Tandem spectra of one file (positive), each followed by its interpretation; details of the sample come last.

Scan(id=1, pepmass=304.2990, chargeState="1+", mass_to_charge=[58.0651,59.0669,65.0378,91.0537,92.0563], int=[0.27,0.03,0.45,1.00,0.06], ion=["C3H8N+","","C5H5+","C7H7+",""])
-> The ion is C21H38N+. Class: Benzene and substituted derivatives. Observed at 148 s.

Scan(id=2, pepmass=312.3246, chargeState="1+", mass_to_charge=[55.0191,55.0535,57.0674,58.0271,60.0826,67.0536,72.0435,73.0454,74.0582,86.0991,100.0750,104.0463,185.1128], int=[0.15,0.16,0.16,0.03,0.04,0.10,1.00,0.03,0.04,0.05,0.05,0.05,0.07], ion=["C3H3O+","C4H7+","","","","C5H7+","C3H6NO+","","C3H8NO+","","C5H10NO+","",""])
-> C20H42NO+; most likely C20H41NO as [M+H]+. No structure assigned. Observed at 200 s.
Chance of each structure for C20H41NO [M+H]+: N,N-dimethyloctadecanamide, CCCCCCCCCCCCCCCCCC(=O)N(C)C 0.43 | other 0.57

Scan(id=3, pepmass=314.0893, chargeState="1+", mass_to_charge=[50.9742,51.0209,52.0179,55.0285,61.0116,65.0119,67.0276,68.0307,69.0321,70.9921,71.0131,73.0280,75.0259,82.0407,92.0219,94.0392,97.0286,109.0469,119.0339,120.0366,136.0603,148.0631,149.0665], int=[0.02,0.02,0.04,0.06,0.10,0.10,0.14,0.04,0.06,0.04,0.05,0.06,0.03,0.06,0.10,0.15,0.04,0.09,1.00,0.08,0.36,0.05,0.02], ion=["","","","C2H3N2+","C2H5S+","C3HN2+","C3H3N2+","","","","C3H3O2+","C3H5O2+","","C3H4N3+","","C4H4N3+","","","","","","",""])
-> C11H16N5O4S+; most likely C11H15N5O4S as [M+H]+. No structure assigned. Observed at 28 s.
Chance of each structure for C11H15N5O4S [M+H]+: 5'-Deoxy-5'-(methylsulfinyl)adenosine, C[S+]([O-])CC1OC(n2cnc3c(N)ncnc32)C(O)C1O 0.21 | other 0.79

Scan(id=4, pepmass=203.1785, chargeState="1+", mass_to_charge=[50.0147,51.0229,53.0375,55.0537,65.0358,67.0536,76.0303,77.0376,78.0456,79.0521,90.0419,91.0554,92.0613,93.0162,93.0693,103.0513,104.0630,105.0720,115.0527,116.0546,117.0673,118.0694,127.0506,129.0657,149.0339,175.9763], int=[0.05,0.18,0.11,0.15,0.37,0.19,0.07,1.00,0.14,0.33,0.06,0.41,0.02,0.15,0.11,0.05,0.04,0.05,0.23,0.22,0.07,0.10,0.05,0.09,0.05,0.03], ion=["","C4H3+","C4H5+","C4H7+","","C5H7+","","C6H5+","","","","C7H7+","","","C7H9+","","","","","","","","","","",""])
-> The ion is C15H23+. Observed at 67 s.

Scan(id=5, pepmass=365.1844, chargeState="1+", mass_to_charge=[57.0680,67.0547,77.0371,79.0507,89.0350,91.0469,93.0520,104.0484,106.0447,106.0636,117.0556,131.0610,132.0651,139.0150,144.0492,151.0532,152.0590,153.0680,163.0485,164.0576,165.0690,166.0694,180.0802,181.0770,182.0728,190.0618,191.0709,192.0744,193.0815,194.0782,205.0744,206.0814,207.0904,208.0875,235.0773,292.1008], int=[0.16,0.10,0.37,0.07,0.19,0.09,0.14,0.20,0.10,0.38,0.54,0.07,0.18,0.07,0.09,0.13,0.07,0.16,0.15,0.08,0.32,0.10,1.00,0.23,0.14,0.51,0.39,0.16,0.11,0.09,0.29,0.39,0.49,0.09,0.07,0.07], ion=["","C5H7+","C6H5+","","C2H5N2O2+","","","C7H6N+","","C7H8N+","C5H9O3+","C8H7N2+","C5H10NO3+","","","C12H7+","","C12H9+","C8H7N2O2+","","C13H9+","","C13H10N+","C12H9N2+","","","C11H11O3+","","","","C14H9N2+","C11H12NO3+","C14H11N2+","","",""])
-> C22H25N2O3+; most likely C22H24N2O3 as [M+H]+. No structure assigned. Observed at 96 s.

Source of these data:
Organism: Antarctic bacteria
Mass spectrometer: Agilent QTOF
Preparation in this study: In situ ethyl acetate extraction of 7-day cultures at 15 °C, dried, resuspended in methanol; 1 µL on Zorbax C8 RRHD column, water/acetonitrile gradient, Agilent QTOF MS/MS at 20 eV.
Medium: ISP4
Project: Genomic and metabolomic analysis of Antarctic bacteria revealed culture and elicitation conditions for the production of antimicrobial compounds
